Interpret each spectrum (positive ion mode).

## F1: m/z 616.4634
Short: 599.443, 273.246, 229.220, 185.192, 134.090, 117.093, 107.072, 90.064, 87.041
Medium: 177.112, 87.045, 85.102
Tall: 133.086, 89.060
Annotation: Ion C30H66NO11+, likely [M+NH4]+ of C30H62O11; structure open. RT = 5.2 min.
Peaks:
  85.102 = C6H13+
  89.060 = C4H9O2+
  133.086 = C6H13O3+
  177.112 = C8H17O4+
Chance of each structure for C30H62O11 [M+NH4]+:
  CCCCCCCCCCOCCOCCOCCOCCOCCOCCOCCOCCOCCOCCO: 0.46
  none of these: 0.54

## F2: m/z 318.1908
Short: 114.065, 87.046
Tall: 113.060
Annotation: Ion C15H28NO6+, likely [M+NH4]+ of C15H24O6; structure open. RT = 7.1 min.
Peaks:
  113.060 = C6H9O2+
Chance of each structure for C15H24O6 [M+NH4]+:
  2-[2-(2-prop-2-enoyloxypropoxy)propoxy]propyl prop-2-enoate, C=CC(=O)OCC(C)OCC(C)OCC(C)OC(=O)C=C: 0.40
  C=CC(=O)OCC(C)OCC(C)OC(C)COC(=O)C=C: 0.13
  C=CC(=O)OC(C)COCC(C)OCC(C)OC(=O)C=C: 0.08
  C=CC(=O)OCC(C)OC(C)COCC(C)OC(=O)C=C: 0.03
  3-[3-(3-prop-2-enoyloxypropoxy)propoxy]propyl prop-2-enoate, C=CC(=O)OCCCOCCCOCCCOC(=O)C=C: 0.03
  none of these: 0.33

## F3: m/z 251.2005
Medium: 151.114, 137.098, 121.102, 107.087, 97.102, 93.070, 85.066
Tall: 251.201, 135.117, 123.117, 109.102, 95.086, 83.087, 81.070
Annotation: The ion is C16H27O2+. RT = 5.2 min.
Peaks:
  81.070 = C6H9+ (C10H18O2 lost)
  93.070 = C7H9+ (C9H18O2 lost)
  95.086 = C7H11+ (C9H16O2 lost)
  97.102 = C7H13+ (C9H14O2 lost)
  109.102 = C8H13+ (C8H14O2 lost)
  121.102 = C9H13+ (C7H14O2 lost)
  123.117 = C9H15+ (C7H12O2 lost)
  135.117 = C10H15+ (C6H12O2 lost)
  251.201 = C16H27O2+ precursor
Chance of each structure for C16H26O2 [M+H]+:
  Sclareolide, CC1(C)CCCC2(C)C1CCC1(C)OC(=O)CC12: 0.07
  none of these: 0.93

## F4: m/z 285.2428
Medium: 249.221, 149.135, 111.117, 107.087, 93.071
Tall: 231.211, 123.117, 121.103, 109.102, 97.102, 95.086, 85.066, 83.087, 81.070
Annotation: The ion is C17H33O3+. Possibly formed in the source. RT = 5.4 min.
Peaks:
  81.070 = C6H9+
  85.066 = C5H9O+
  93.071 = C7H9+ (C10H24O3 lost)
  95.086 = C7H11+ (C10H22O3 lost)
  97.102 = C7H13+ (C10H20O3 lost)
  109.102 = C8H13+ (C9H20O3 lost)
  111.117 = C8H15+ (C9H18O3 lost)
  123.117 = C9H15+ (C8H18O3 lost)
  231.211 = C17H27+ (3 H2O lost)
  249.221 = C17H29O+ (2 H2O lost)

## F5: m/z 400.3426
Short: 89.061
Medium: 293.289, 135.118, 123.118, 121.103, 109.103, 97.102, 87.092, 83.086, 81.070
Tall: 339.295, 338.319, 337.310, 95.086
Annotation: Ion C23H46NO4+, likely [M+NH4]+ of C23H42O4; structure open. RT = 5.7 min.
Peaks:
  81.070 = C6H9+
  83.086 = C6H11+
  95.086 = C7H11+
  97.102 = C7H13+
  337.310 = C22H41O2+ (CH5NO2 lost)

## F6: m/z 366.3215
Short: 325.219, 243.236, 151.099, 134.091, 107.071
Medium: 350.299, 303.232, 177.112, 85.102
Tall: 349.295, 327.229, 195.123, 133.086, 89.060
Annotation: Ion C19H44NO5+, likely [M+NH4]+ of C19H40O5; structure open. Class: Organooxygen compounds. RT = 5.4 min.
Peaks:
  85.102 = C6H13+
  107.071 = C4H11O3+
  195.123 = C8H19O5+ (C11H25N lost)
  349.295 = C19H41O5+ (NH3 lost)
Chance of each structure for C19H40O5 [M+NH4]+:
  2-[2-[2-(2-undecoxyethoxy)ethoxy]ethoxy]ethanol, CCCCCCCCCCCOCCOCCOCCOCCO: 0.49
  none of these: 0.51

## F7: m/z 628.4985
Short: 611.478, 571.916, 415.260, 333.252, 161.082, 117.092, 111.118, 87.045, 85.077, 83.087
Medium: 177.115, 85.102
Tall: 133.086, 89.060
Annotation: The ion is C32H70NO10+. RT = 5.8 min.
Peaks:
  87.045 = C4H7O2+
  89.060 = C4H9O2+
  111.118 = C8H15+
  117.092 = C6H13O2+
  133.086 = C6H13O3+
  177.115 = C11H15NO+•

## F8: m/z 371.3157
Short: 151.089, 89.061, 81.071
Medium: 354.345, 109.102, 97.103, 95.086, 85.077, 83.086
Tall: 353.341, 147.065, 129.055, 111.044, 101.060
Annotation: The ion is C22H43O4+. RT = 6.1 min.
Peaks:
  83.086 = C6H11+
  95.086 = C7H11+
  101.060 = C5H9O2+
  109.102 = C8H13+
  111.044 = C6H7O2+
  129.055 = C6H9O3+
  147.065 = C6H11O4+

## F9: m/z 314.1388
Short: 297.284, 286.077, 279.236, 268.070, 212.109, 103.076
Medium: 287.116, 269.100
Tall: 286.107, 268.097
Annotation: Coumarin 314, CCOC(=O)c1cc2cc3c4c(c2oc1=O)CCCN4CCC3; C18H19NO4, [M+H]+. No standard was run. Class: Coumarins and derivatives. RT = 6.3 min.
Peaks:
  268.097 = C16H14NO3+ (C2H6O lost)
  286.107 = C16H16NO4+ (C2H4 lost)
  287.116 = C16H17NO4+•
Chance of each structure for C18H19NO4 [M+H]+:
  Coumarin 314, CCOC(=O)c1cc2cc3c4c(c2oc1=O)CCCN4CCC3: 0.93
  none of these: 0.07

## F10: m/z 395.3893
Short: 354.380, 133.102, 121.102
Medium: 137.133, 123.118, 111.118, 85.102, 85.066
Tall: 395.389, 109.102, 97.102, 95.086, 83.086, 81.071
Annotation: The ion is C26H51O2+. RT = 6.4 min.
Peaks:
  83.086 = C6H11+
  85.066 = C5H9O+
  95.086 = C7H11+
  97.102 = C7H13+
  109.102 = C8H13+
  111.118 = C8H15+
  121.102 = C9H13+
  133.102 = C10H13+
  137.133 = C10H17+
  395.389 = C26H51O2+ precursor

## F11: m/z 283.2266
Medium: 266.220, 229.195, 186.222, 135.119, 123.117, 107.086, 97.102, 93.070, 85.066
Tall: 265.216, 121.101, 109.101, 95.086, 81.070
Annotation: The ion is C17H31O3+. RT = 5.3 min.
Peaks:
  81.070 = C6H9+
  93.070 = C7H9+ (C10H22O3 lost)
  95.086 = C7H11+ (C10H20O3 lost)
  97.102 = C7H13+ (C10H18O3 lost)
  107.086 = C8H11+ (C9H20O3 lost)
  109.101 = C8H13+ (C9H18O3 lost)
  121.101 = C9H13+ (C8H18O3 lost)
  123.117 = C9H15+ (C8H16O3 lost)
  229.195 = C17H25+ (3 H2O lost)
  265.216 = C17H29O2+ (H2O lost)

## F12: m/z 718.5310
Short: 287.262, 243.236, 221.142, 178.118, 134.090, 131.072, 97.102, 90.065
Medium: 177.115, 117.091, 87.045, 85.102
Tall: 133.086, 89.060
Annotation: Ion C35H76NO13+, likely [M+NH4]+ of C35H72O13; structure open. RT = 5.3 min.
Peaks:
  85.102 = C6H13+
  89.060 = C4H9O2+
  117.091 = C6H13O2+
  133.086 = C6H13O3+
  177.115 = C11H15NO+•
Chance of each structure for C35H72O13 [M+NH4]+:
  CCCCCCCCCCCOCCOCCOCCOCCOCCOCCOCCOCCOCCOCCOCCOCCO: 0.48
  none of these: 0.52

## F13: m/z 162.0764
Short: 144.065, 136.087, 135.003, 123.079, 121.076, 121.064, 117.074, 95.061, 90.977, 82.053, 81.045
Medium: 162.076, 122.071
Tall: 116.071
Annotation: Ion C6H12NO4+, likely [M+H]+ of C6H11NO4; structure open. RT = 7.7 min.
Peaks:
  116.071 = C5H10NO2+ (CH2O2 lost)
  144.065 = C6H10NO3+ (H2O lost)
  162.076 = C6H12NO4+ precursor

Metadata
Mass spectrometer: Q-Exactive
Study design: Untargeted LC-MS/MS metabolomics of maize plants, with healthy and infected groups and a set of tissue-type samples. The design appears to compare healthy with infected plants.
Method: Q-Exactive LC-MS/MS
Run type: pooled QC
Title: 3D-Maize I
MassIVE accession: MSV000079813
